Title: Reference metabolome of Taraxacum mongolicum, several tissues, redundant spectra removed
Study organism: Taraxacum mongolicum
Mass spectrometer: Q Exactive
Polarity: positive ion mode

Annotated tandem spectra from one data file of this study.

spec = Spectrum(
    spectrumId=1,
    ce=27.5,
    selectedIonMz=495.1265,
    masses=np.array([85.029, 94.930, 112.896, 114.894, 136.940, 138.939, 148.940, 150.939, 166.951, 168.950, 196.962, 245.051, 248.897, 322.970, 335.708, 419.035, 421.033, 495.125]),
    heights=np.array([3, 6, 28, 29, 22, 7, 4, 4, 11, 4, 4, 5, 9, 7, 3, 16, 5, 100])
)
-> Not annotated.

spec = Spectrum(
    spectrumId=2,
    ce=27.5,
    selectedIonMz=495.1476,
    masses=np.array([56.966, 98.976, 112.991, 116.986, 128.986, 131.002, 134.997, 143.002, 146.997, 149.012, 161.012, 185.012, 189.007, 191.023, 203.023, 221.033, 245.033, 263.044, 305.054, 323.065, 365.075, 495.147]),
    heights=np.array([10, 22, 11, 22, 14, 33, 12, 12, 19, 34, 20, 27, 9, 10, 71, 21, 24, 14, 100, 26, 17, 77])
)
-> No annotation.

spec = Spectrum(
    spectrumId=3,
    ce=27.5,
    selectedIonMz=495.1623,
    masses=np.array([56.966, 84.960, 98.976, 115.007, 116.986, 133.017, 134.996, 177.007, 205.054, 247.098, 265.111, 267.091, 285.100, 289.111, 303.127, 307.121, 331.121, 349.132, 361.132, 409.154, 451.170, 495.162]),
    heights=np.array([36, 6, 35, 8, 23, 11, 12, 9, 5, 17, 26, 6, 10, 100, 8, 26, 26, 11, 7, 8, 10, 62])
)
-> No annotation.

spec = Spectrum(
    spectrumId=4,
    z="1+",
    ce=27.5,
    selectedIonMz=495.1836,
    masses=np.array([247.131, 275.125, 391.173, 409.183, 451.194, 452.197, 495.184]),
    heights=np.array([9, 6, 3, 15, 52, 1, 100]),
    ion=["C13H20NaO3+", "C14H20NaO4+", "C19H28NaO7+", "C19H30NaO8+ (loss of C3H2O3)", "C21H32NaO9+ (loss of CO2)", "", "C22H32NaO11+ (precursor)"]
)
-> Ion C22H32NaO11+, likely [M+Na]+ of C22H32O11; structure open.

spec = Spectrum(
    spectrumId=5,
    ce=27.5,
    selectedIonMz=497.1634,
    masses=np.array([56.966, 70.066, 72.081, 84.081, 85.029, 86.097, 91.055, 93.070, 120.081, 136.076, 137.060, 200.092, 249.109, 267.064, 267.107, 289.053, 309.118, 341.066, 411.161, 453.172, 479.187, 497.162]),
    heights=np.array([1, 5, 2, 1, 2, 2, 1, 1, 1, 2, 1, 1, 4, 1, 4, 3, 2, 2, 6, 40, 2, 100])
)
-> Unknown.
